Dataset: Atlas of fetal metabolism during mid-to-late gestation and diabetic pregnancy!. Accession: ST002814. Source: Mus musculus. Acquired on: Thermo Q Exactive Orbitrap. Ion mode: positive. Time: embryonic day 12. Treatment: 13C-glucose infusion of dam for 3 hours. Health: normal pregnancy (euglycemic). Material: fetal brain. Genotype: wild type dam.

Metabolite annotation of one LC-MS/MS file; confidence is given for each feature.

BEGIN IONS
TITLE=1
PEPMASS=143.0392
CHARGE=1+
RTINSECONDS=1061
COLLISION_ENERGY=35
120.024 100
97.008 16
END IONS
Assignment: No annotation.

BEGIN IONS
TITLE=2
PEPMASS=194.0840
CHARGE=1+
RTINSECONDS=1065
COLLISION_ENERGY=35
194.084 100 precursor
147.080 13
141.021 4
135.043 7
123.011 28 C3H7O3S+ (loss of C4H9N)
87.044 6 C4H7O2+
72.081 62 C4H10N+
71.073 4
59.050 2
58.066 2
END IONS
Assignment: Best ion formula, uncertain: C7H16NO3S+.

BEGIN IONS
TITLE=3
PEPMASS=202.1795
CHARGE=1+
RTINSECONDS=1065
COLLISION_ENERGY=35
202.180 100 precursor
102.091 28 C5H12NO+
87.985 3
62.061 8 C2H8NO+
END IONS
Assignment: Composition C11H24NO2+; not identified further.
Chance of each structure for C11H23NO2 [M+H]+: 4-Hydroxy-1-(2-hydroxyethyl)-2,2,6,6-tetramethylpiperidine, CC1(C)CC(O)CC(C)(C)N1CCO, p=0.46 | other, p=0.54

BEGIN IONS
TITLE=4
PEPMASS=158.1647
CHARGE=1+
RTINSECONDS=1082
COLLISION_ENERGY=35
158.165 25 precursor
146.036 6
140.014 6
138.084 6
115.123 15 C6H15N2+ (loss of C2H5N)
98.097 17 C6H12N+ (loss of C2H8N2)
95.086 27
89.108 100 C4H13N2+ (loss of C4H7N)
84.081 59 C5H10N+ (loss of C3H10N2)
72.081 59 C4H10N+ (loss of C4H10N2)
70.066 37 C4H8N+ (loss of C4H12N2)
58.066 6
57.083 6
END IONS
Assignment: Ion C8H20N3+, likely [M+H]+ of C8H19N3; structure open. Class: Organonitrogen compounds.
Chance of each structure for C8H19N3 [M+H]+: NCC=CCNCCCCN (in silico), p=0.15 | CNCCCNCC=CCN (in silico), p=0.03 | other, p=0.82

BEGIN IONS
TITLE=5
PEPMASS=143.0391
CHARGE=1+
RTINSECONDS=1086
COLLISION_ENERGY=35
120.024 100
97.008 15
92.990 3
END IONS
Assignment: Unassigned.

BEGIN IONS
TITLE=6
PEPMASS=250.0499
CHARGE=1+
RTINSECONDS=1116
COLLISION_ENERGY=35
250.051 54 precursor
160.967 100 C3H6KO3S+ (loss of C4H11NO)
79.108 5
END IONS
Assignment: Composition C7H17KNO4S+; not identified further. Another ion of the same compound would help confirm this.

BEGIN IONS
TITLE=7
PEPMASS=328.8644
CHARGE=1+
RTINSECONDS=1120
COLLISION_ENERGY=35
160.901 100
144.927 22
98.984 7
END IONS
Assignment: Unknown.

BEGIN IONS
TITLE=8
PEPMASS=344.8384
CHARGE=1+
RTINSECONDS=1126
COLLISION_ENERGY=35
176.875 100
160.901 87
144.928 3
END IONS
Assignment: Not annotated.

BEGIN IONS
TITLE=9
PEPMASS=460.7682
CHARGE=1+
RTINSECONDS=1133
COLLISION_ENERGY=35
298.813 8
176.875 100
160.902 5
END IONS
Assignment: No annotation.

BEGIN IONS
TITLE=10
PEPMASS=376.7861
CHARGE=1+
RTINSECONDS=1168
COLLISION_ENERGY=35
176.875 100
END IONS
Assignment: Unknown.

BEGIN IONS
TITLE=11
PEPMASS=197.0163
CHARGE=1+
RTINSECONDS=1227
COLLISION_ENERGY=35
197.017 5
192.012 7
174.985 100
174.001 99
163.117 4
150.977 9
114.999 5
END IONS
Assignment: Not annotated.

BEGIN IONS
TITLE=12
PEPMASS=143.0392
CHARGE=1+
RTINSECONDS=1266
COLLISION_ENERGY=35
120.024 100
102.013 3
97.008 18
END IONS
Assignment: No annotation.

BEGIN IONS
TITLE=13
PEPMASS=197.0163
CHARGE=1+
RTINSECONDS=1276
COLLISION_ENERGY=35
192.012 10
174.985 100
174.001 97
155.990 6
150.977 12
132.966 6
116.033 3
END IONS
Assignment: No annotation.

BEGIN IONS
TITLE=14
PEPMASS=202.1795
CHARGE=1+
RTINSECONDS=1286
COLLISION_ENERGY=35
202.180 100 precursor
195.021 5
102.091 45 C5H12NO+
62.061 5 C2H8NO+
END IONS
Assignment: Composition C11H24NO2+; not identified further.
Chance of each structure for C11H23NO2 [M+H]+: 4-Hydroxy-1-(2-hydroxyethyl)-2,2,6,6-tetramethylpiperidine, CC1(C)CC(O)CC(C)(C)N1CCO, p=0.24 | other, p=0.76

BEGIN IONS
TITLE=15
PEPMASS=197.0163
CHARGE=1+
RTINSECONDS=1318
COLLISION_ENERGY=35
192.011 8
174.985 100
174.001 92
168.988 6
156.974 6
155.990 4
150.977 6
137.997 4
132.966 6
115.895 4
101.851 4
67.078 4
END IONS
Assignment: Unassigned.

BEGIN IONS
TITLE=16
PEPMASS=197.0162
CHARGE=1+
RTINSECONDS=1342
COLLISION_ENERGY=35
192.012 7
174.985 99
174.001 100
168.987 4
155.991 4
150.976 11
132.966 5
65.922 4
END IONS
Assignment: Unassigned.

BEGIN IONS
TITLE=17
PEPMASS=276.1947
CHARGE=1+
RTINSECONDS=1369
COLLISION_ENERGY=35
234.185 100 C15H24NO+ (loss of C2H2O)
233.190 16 C16H25O+ (loss of HNCO)
217.158 4 C15H21O+ (loss of C2H5NO)
177.127 9 C12H17O+ (loss of C5H9NO)
161.096 12 C11H13O+
57.071 4 C4H9+
END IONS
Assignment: Composition C17H26NO2+; not identified further.

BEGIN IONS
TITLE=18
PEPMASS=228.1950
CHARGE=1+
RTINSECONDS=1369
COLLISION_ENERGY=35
211.170 4
210.113 4
193.159 8 C13H21O+ (loss of H2O + NH3)
183.230 3
175.148 47 C13H19+ (loss of 2 H2O + NH3)
151.148 7 C11H19+ (loss of C2H7NO2)
151.112 3
149.132 7 C11H17+ (loss of C2H9NO2)
147.117 14 C11H15+ (loss of C2H11NO2)
137.096 6
135.117 7 C10H15+ (loss of C3H11NO2)
133.101 19 C10H13+ (loss of C3H13NO2)
123.117 15 C9H15+
123.080 6 C8H11O+
121.101 5 C9H13+
119.085 16 C9H11+
111.081 11 C7H11O+
109.101 70 C8H13+
107.086 10 C8H11+
99.081 4
97.101 26 C7H13+
97.065 6 C6H9O+
95.086 100 C7H11+
93.070 14 C7H9+
91.055 3
85.065 6 C5H9O+
83.086 40 C6H11+
81.070 33 C6H9+
69.070 15 C5H9+
67.055 23 C5H7+
END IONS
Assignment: Composition C13H26NO2+; not identified further. Class: Fatty Acyls.
